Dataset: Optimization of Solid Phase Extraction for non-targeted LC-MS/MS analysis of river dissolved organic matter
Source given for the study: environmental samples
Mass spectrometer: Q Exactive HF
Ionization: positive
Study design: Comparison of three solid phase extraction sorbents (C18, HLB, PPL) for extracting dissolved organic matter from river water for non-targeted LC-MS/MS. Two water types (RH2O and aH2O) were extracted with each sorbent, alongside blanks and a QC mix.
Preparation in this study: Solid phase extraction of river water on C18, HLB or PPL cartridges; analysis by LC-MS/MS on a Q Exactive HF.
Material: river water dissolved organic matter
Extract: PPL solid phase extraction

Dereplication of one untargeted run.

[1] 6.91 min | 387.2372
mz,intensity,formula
387.2361,100,C20H35O7+ precursor
97.1015,41,C7H13+
125.0964,37,C8H13O+
55.0550,26,C4H7+
83.0860,22,C6H11+
189.1115,18,C9H17O4+
218.0200,17,
107.0859,16,C8H11+
81.0702,13,C6H9+
79.0545,10,C6H7+
69.0705,7,C5H9+
67.0548,7,C5H7+
121.1012,6,C9H13+
157.1013,6,C12H13+
Interpretation: Ion formula C20H35O7+; adduct and structure open.

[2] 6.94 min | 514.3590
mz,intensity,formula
59.0499,100,C3H7O+
131.0704,64,C6H11O3+
73.0290,26,C3H5O2+
103.0757,13,C5H11O2+
117.0914,11,C6H13O2+
117.0548,6,C5H9O3+
217.9360,6,
57.0342,5,C3H5O+
113.0603,5,C6H9O2+
74.0970,5,
189.1113,3,
115.0754,2,
85.0653,2,
89.0600,2,
Interpretation: C24H52NO10+; most likely C24H48O10 as [M+NH4]+. No structure assigned.
Candidates for C24H48O10 [M+NH4]+, with the chance of each: 0.16 CC(O)COC(C)COC(C)COC(C)COC(C)COC(C)COC(C)COC(C)C(=O)O (in silico); 0.08 CC(O)COC(C)COC(C)COC(C)C(=O)OC(C)COC(C)COC(C)COC(C)CO; 0.04 CC(O)COC(C)COC(C)COC(C)COC(C)COC(C)COC(C)COCCC(=O)O; 0.72 something else

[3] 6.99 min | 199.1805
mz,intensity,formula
74.0970,100,C4H12N+
199.1804,47,C11H23N2O+ precursor
143.1180,39,C7H15N2O+ (C4H8 lost)
100.0761,28,C5H10NO+ (C6H13N lost)
61.0403,13,
83.0862,11,C6H11+
143.0859,10,
72.0452,10,C3H6NO+
157.1011,8,
171.1169,7,
128.9511,7,
57.0706,4,C4H9+
156.0937,4,
105.0338,4,
Interpretation: C11H23N2O+; most likely C11H22N2O as [M+H]+. No structure assigned. Likely class: Organic carbonic acids and derivatives.
Candidates for C11H22N2O [M+H]+, with the chance of each: 0.20 3-cyclohexyl-1,1-diethylurea, CCN(CC)C(=O)NC1CCCCC1; 0.80 something else

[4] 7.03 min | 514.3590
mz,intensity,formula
59.0498,100,C3H7O+
131.0704,56,C6H11O3+
103.0757,11,C5H11O2+
117.0911,10,C6H13O2+
117.0548,6,C5H9O3+
74.0969,4,
141.0910,4,
69.0705,3,
57.0342,3,
175.1326,3,
85.0655,2,
73.0291,2,
89.0602,2,
115.0758,2,
Interpretation: C24H52NO10+; most likely C24H48O10 as [M+NH4]+. No structure assigned.
Candidates for C24H48O10 [M+NH4]+, with the chance of each: 0.16 CC(O)COC(C)COC(C)COC(C)COC(C)COC(C)COC(C)COC(C)C(=O)O (in silico); 0.08 CC(O)COC(C)COC(C)COC(C)C(=O)OC(C)COC(C)COC(C)COC(C)CO; 0.04 CC(O)COC(C)COC(C)COC(C)COC(C)COC(C)COC(C)COCCC(=O)O; 0.72 something else

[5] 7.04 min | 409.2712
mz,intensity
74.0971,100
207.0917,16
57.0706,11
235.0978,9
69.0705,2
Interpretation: Unknown.

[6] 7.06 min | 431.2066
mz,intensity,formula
119.0858,100,C9H11+
135.0808,34,C9H11O+
107.0862,29,C8H11+
105.0701,6,C8H9+
79.0546,6,C6H7+
133.0649,6,C9H9O+
91.0546,6,C7H7+
74.0968,5,
121.1012,4,
415.4161,3,
176.0879,3,
166.9310,3,
Interpretation: Ion formula C24H31O7+; adduct and structure open.

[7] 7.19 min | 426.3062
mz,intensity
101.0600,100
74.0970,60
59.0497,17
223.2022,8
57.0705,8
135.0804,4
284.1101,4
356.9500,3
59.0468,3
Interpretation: No confident match or formula.

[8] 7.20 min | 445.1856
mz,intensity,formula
119.0858,100,C9H11+
149.0593,11,C9H9O2+
133.0643,10,C9H9O+
387.2350,9,
74.0970,9,
121.1014,9,C9H13+
161.0957,8,C11H13O+
69.0340,7,C4H5O+
107.0853,7,C8H11+
105.0701,6,C8H9+
81.0704,6,C6H9+
331.8867,5,
286.3463,5,
139.0744,5,
Interpretation: Ion formula C24H29O8+; adduct and structure open.

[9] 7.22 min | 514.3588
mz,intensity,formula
59.0498,100,C3H7O+
131.0703,62,C6H11O3+
103.0757,18,C5H11O2+
74.0971,9,
117.0909,8,C6H13O2+
117.0551,7,C5H9O3+
219.1463,6,
57.0341,4,C3H5O+
85.0650,2,
89.0598,2,
303.3236,2,
Interpretation: C24H52NO10+; most likely C24H48O10 as [M+NH4]+. No structure assigned.
Candidates for C24H48O10 [M+NH4]+, with the chance of each: 0.16 CC(O)COC(C)COC(C)COC(C)COC(C)COC(C)COC(C)COC(C)C(=O)O (in silico); 0.08 CC(O)COC(C)COC(C)COC(C)C(=O)OC(C)COC(C)COC(C)COC(C)CO; 0.04 CC(O)COC(C)COC(C)COC(C)COC(C)COC(C)COC(C)COCCC(=O)O; 0.72 something else

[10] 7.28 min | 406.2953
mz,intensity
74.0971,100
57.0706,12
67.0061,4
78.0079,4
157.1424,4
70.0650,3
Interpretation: Unknown.

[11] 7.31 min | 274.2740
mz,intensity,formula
274.2740,100,C16H36NO2+ precursor
60.0815,26,C3H10N+
57.0706,15,C4H9+
71.0862,8,C5H11+
85.1018,7,C6H13+
75.0446,4,C3H7O2+
88.0762,3,C4H10NO+
217.9964,3,
57.0343,2,C3H5O+
218.0708,2,
256.2634,2,C16H34NO+ (H2O lost)
70.0656,1,C4H8N+
106.0864,1,C4H12NO2+
83.0859,1,C6H11+
Interpretation: Ion formula C16H36NO2+; adduct and structure open.

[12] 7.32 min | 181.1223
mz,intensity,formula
111.0443,100,C6H7O2+ (C5H10 lost)
181.1223,39,C11H17O2+ precursor
107.0857,37,C8H11+ (C3H6O2 lost)
125.0597,36,C7H9O2+ (C4H8 lost)
55.0550,30,C4H7+
163.1115,29,C11H15O+ (H2O lost)
135.0804,26,C9H11O+ (C2H6O lost)
135.1168,26,C10H15+ (CH2O2 lost)
93.0703,24,C7H9+ (C4H8O2 lost)
145.1009,21,C11H13+ (2 H2O lost)
121.1012,20,C9H13+ (C2H4O2 lost)
95.0860,19,C7H11+ (C4H6O2 lost)
57.0706,18,C4H9+
83.0497,14,C5H7O+ (C6H10O lost)
Interpretation: C11H17O2+; most likely C11H16O2 as [M+H]+. No structure assigned.

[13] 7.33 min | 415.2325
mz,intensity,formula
125.0963,100,C8H13O+
97.1017,75,C7H13+
189.1119,48,C9H17O4+
415.2312,38,C21H35O8+ precursor
55.0549,31,C4H7+
83.0861,27,C6H11+
107.0857,23,C8H11+
67.0548,16,C5H7+
135.0802,12,C9H11O+
227.1281,11,C12H19O4+
69.0704,9,C5H9+
69.0341,8,C4H5O+
79.0549,7,C6H7+
81.0702,6,C6H9+
Interpretation: Ion formula C21H35O8+; adduct and structure open.

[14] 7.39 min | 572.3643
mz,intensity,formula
59.0498,100,C3H7O+
131.0705,75,C6H11O3+
103.0756,15,C5H11O2+
117.0549,14,C5H9O3+
87.0446,13,C4H7O2+
74.0970,11,
73.0291,11,C3H5O2+
117.0910,9,C6H13O2+
89.0599,7,C4H9O2+
57.0340,6,C3H5O+
115.0750,4,C6H11O2+
101.0598,4,
141.0906,3,
69.0703,3,
Interpretation: C26H54NO12+; most likely C26H50O12 as [M+NH4]+. No structure assigned.

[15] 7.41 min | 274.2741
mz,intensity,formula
274.2739,100,C16H36NO2+ precursor
60.0815,21,C3H10N+
57.0706,12,C4H9+
71.0862,7,C5H11+
85.1018,6,C6H13+
88.0760,6,C4H10NO+
106.0866,4,C4H12NO2+
256.2637,3,C16H34NO+ (H2O lost)
75.0446,3,C3H7O2+
57.0341,2,C3H5O+
70.0658,2,C4H8N+
102.0917,2,C5H12NO+
236.0596,1,
151.0087,1,
Interpretation: Ion formula C16H36NO2+; adduct and structure open.

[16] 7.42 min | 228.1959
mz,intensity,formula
95.0860,100,C7H11+
109.1016,56,C8H13+
81.0704,47,C6H9+
83.0861,40,C6H11+
67.0549,38,C5H7+
175.1482,31,C13H19+ (2 H2O + NH3 lost)
55.0549,28,C4H7+
97.1016,25,C7H13+
69.0705,24,C5H9+
119.0858,11,C9H11+
93.0703,11,C7H9+
133.1010,11,C10H13+ (C3H13NO2 lost)
193.1592,10,C13H21O+ (H2O + NH3 lost)
123.1170,9,C9H15+
Interpretation: Ion formula C13H26NO2+; adduct and structure open. Likely class: Fatty Acyls.

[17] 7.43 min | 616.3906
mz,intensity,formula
59.0499,100,C3H7O+
131.0704,71,C6H11O3+
103.0762,14,C5H11O2+
103.0391,11,C4H7O3+
221.0366,10,
74.0969,8,
89.0603,5,C4H9O2+
133.0860,5,C6H13O3+
87.0444,5,C4H7O2+
117.0912,3,
155.9393,3,
62.0086,3,
89.0181,3,
Interpretation: C28H58NO13+; most likely C28H54O13 as [M+NH4]+. No structure assigned. Likely class: Carboxylic acids and derivatives.
Candidates for C28H54O13 [M+NH4]+, with the chance of each: 0.12 CC(C)(C)OC(=O)COCCOCCOCCOCCOCCOCCOCCOCCOCC(=O)OC(C)(C)C; 0.88 something else

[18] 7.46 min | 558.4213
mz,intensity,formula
59.0498,100,C3H7O+
117.0913,20,C6H13O2+
117.0551,11,C5H9O3+
57.0342,8,C3H5O+
74.0969,6,
282.1028,2,
195.0632,2,
115.0754,2,
175.1328,2,
303.3269,2,
Interpretation: [M+NH4]+ of C27H56O10: PPG (9), CC(O)COC(C)COC(C)COC(C)COC(C)COC(C)COC(C)COC(C)COC(C)CO. Likely class: Organooxygen compounds.
Candidates for C27H56O10 [M+NH4]+, with the chance of each: 0.96 PPG (9), CC(O)COC(C)COC(C)COC(C)COC(C)COC(C)COC(C)COC(C)COC(C)CO; 0.04 something else

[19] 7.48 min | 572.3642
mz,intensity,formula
59.0498,100,C3H7O+
131.0704,82,C6H11O3+
103.0757,17,C5H11O2+
73.0290,11,C3H5O2+
117.0549,6,C5H9O3+
117.0912,5,C6H13O2+
57.0341,2,
85.0652,2,
Interpretation: C26H54NO12+; most likely C26H50O12 as [M+NH4]+. No structure assigned.

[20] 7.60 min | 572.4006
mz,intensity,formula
59.0498,100,C3H7O+
131.0704,72,C6H11O3+
73.0290,36,C3H5O2+
103.0755,12,C5H11O2+
74.0970,9,
117.0913,9,C6H13O2+
113.0601,6,C6H9O2+
57.0342,6,C3H5O+
117.0548,5,C5H9O3+
141.0909,4,C8H13O2+
189.1119,4,
89.0600,4,
115.0755,4,
221.0637,3,
Interpretation: C27H58NO11+; most likely C27H54O11 as [M+NH4]+. No structure assigned.
Candidates for C27H54O11 [M+NH4]+, with the chance of each: 0.10 CC(O)COC(C)COC(C)COC(C)COC(C)COC(C)COC(C)COC(C)COC(C)C(=O)O (in silico); 0.08 CC(O)COC(C)COC(C)COC(C)C(=O)OC(C)COC(C)COC(C)COC(C)COC(C)CO; 0.07 CC(O)COC(C)COC(C)COC(C)COC(C)COC(C)COC(C)COC(C)COCCC(=O)O; 0.75 something else

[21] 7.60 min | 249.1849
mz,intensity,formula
249.1852,100,C16H25O2+ precursor
121.1014,42,C9H13+
189.1642,40,C14H21+ (C2H4O2 lost)
207.1746,34,C14H23O+ (C2H2O lost)
137.0960,33,C9H13O+
165.1278,32,C11H17O+ (C5H8O lost)
231.1751,29,C16H23O+ (H2O lost)
109.1015,27,C8H13+
133.1013,27,C10H13+
107.0861,25,C8H11+
95.0860,25,C7H11+
99.0808,24,C6H11O+
55.0186,23,C3H3O+
149.1323,23,C11H17+
Interpretation: Ion formula C16H25O2+; adduct and structure open.

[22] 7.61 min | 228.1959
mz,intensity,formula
95.0860,100,C7H11+
109.1016,54,C8H13+
81.0704,50,C6H9+
83.0861,44,C6H11+
67.0549,36,C5H7+
175.1482,32,C13H19+ (2 H2O + NH3 lost)
69.0705,24,C5H9+
97.1016,23,C7H13+
55.0549,23,C4H7+
133.1013,15,C10H13+ (C3H13NO2 lost)
119.0859,12,C9H11+
193.1589,11,C13H21O+ (H2O + NH3 lost)
93.0703,9,C7H9+
151.1479,7,C11H19+ (C2H7NO2 lost)
Interpretation: Ion formula C13H26NO2+; adduct and structure open. Likely class: Fatty Acyls.

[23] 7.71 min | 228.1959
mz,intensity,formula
95.0859,100,C7H11+
81.0703,48,C6H9+
109.1013,47,C8H13+
83.0861,47,C6H11+
67.0548,33,C5H7+
175.1482,32,C13H19+ (2 H2O + NH3 lost)
55.0549,22,C4H7+
69.0704,22,C5H9+
97.1015,21,C7H13+
119.0853,15,C9H11+
193.1586,15,C13H21O+ (H2O + NH3 lost)
133.1016,14,C10H13+ (C3H13NO2 lost)
111.0796,10,C7H11O+
135.0445,10,
Interpretation: Ion formula C13H26NO2+; adduct and structure open.

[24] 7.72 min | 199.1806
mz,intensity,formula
74.0971,100,C4H12N+
100.0760,29,C5H10NO+ (C6H13N lost)
199.1805,24,C11H23N2O+ precursor
83.0861,8,C6H11+
72.0450,8,C3H6NO+
128.9511,7,
157.1012,7,
143.0861,6,
69.0706,4,C5H9+
55.0550,4,C4H7+
146.9616,4,
171.1163,3,
117.1024,3,
156.0943,2,
Interpretation: C11H23N2O+; most likely C11H22N2O as [M+H]+. No structure assigned. Likely class: Organic carbonic acids and derivatives.
Candidates for C11H22N2O [M+H]+, with the chance of each: 0.20 3-cyclohexyl-1,1-diethylurea, CCN(CC)C(=O)NC1CCCCC1; 0.80 something else

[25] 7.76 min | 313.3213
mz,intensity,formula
172.1695,100,C10H22NO+
142.1590,91,C9H20N+
313.3210,74,C19H41N2O+ precursor
60.0451,28,C2H6NO+
71.0862,13,C5H11+
57.0706,10,C4H9+
184.1696,4,
130.1590,3,
72.0449,2,
Interpretation: C19H41N2O+; most likely C19H40N2O as [M+H]+. No structure assigned. Likely class: Carboxylic acids and derivatives.
Candidates for C19H40N2O [M+H]+, with the chance of each: 0.10 CCCCCCCCNCCC(=O)NCCCCCCCC (in silico); 0.90 something else

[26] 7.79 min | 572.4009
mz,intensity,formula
59.0499,100,C3H7O+
131.0704,60,C6H11O3+
103.0757,13,C5H11O2+
117.0912,8,C6H13O2+
117.0549,6,C5H9O3+
73.0654,3,
57.0343,3,
85.0654,2,
74.0970,2,
Interpretation: C27H58NO11+; most likely C27H54O11 as [M+NH4]+. No structure assigned.
Candidates for C27H54O11 [M+NH4]+, with the chance of each: 0.10 CC(O)COC(C)COC(C)COC(C)COC(C)COC(C)COC(C)COC(C)COC(C)C(=O)O (in silico); 0.08 CC(O)COC(C)COC(C)COC(C)C(=O)OC(C)COC(C)COC(C)COC(C)COC(C)CO; 0.07 CC(O)COC(C)COC(C)COC(C)COC(C)COC(C)COC(C)COC(C)COCCC(=O)O; 0.75 something else

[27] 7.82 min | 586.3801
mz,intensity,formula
59.0499,100,C3H7O+
131.0704,63,C6H11O3+
87.0446,50,C4H7O2+
103.0759,17,C5H11O2+
117.0911,7,C6H13O2+
74.0969,4,
57.0341,3,
85.0653,3,
145.0856,3,
127.0751,2,
Interpretation: C27H56NO12+; most likely C27H52O12 as [M+NH4]+. No structure assigned.

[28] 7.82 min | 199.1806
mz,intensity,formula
74.0971,100,C4H12N+
100.0761,27,C5H10NO+ (C6H13N lost)
199.1806,21,C11H23N2O+ precursor
72.0451,8,C3H6NO+
128.9507,7,
83.0860,7,C6H11+
157.1010,5,
143.0858,4,
146.9617,4,
55.0549,3,
184.1237,3,
129.0698,3,
135.9447,3,
117.1024,3,
Interpretation: C11H23N2O+; most likely C11H22N2O as [M+H]+. No structure assigned. Likely class: Organic carbonic acids and derivatives.
Candidates for C11H22N2O [M+H]+, with the chance of each: 0.20 3-cyclohexyl-1,1-diethylurea, CCN(CC)C(=O)NC1CCCCC1; 0.80 something else

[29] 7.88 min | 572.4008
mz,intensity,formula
59.0498,100,C3H7O+
131.0704,52,C6H11O3+
103.0757,15,C5H11O2+
117.0914,9,C6H13O2+
117.0547,8,C5H9O3+
74.0971,4,
57.0341,3,
Interpretation: C27H58NO11+; most likely C27H54O11 as [M+NH4]+. No structure assigned.
Candidates for C27H54O11 [M+NH4]+, with the chance of each: 0.10 CC(O)COC(C)COC(C)COC(C)COC(C)COC(C)COC(C)COC(C)COC(C)C(=O)O (in silico); 0.08 CC(O)COC(C)COC(C)COC(C)C(=O)OC(C)COC(C)COC(C)COC(C)COC(C)CO; 0.07 CC(O)COC(C)COC(C)COC(C)COC(C)COC(C)COC(C)COC(C)COCCC(=O)O; 0.75 something else

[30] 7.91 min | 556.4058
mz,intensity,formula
59.0498,100,C3H7O+
117.0911,23,C6H13O2+
115.0757,14,C6H11O2+
74.0971,11,
57.0342,8,C3H5O+
89.0602,4,C4H9O2+
97.0653,4,
175.1330,4,
133.0852,3,
53.9261,2,
182.0161,2,
Interpretation: C27H58NO10+; most likely C27H54O10 as [M+NH4]+. No structure assigned. Likely class: Organooxygen compounds.
Candidates for C27H54O10 [M+NH4]+, with the chance of each: 0.11 CC(O)COC(C)COC(C)COC(C)COC(C)COC(C)COC(C)COC(C)COCC1CO1 (in silico); 0.03 CC(CO)OCC(C)OCC(C)OCC(C)OCC(C)OCC(C)OCC(C)OCC(C)OCC1CO1 (in silico); 0.86 something else

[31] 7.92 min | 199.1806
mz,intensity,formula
74.0971,100,C4H12N+
100.0762,28,C5H10NO+ (C6H13N lost)
199.1808,22,C11H23N2O+ precursor
157.1015,9,
72.0449,6,C3H6NO+
83.0858,6,C6H11+
146.9607,5,
171.1169,5,
128.9510,5,
69.0705,4,
143.0851,3,
57.0705,3,
171.0806,2,
117.1018,2,
Interpretation: C11H23N2O+; most likely C11H22N2O as [M+H]+. No structure assigned. Likely class: Organic carbonic acids and derivatives.
Candidates for C11H22N2O [M+H]+, with the chance of each: 0.20 3-cyclohexyl-1,1-diethylurea, CCN(CC)C(=O)NC1CCCCC1; 0.80 something else

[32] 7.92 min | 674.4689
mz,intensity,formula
87.0446,100,C4H7O2+
59.0499,24,C3H7O+
89.0599,18,C4H9O2+
74.0968,9,
117.0910,8,C6H13O2+
127.0755,6,C7H11O2+
133.0856,6,C6H13O3+
145.0866,5,C7H13O3+
73.0286,5,C3H5O2+
75.0047,4,
554.9811,4,
Interpretation: C32H68NO13+; most likely C32H64O13 as [M+NH4]+. No structure assigned.
Candidates for C32H64O13 [M+NH4]+, with the chance of each: 0.34 CCCCCCCCOCCOCCOCCOCCOCCOCCOCCOCCOCCOCCOCCOC(C)=O; 0.04 CCCCCCCCOCCOCCOCCOCCOCCOCCOCCOCCOCCOCCOCCC(=O)OC; 0.62 something else

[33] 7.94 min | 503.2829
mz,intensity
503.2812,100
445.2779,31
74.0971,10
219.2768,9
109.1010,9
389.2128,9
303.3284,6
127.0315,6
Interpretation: No confident match or formula.
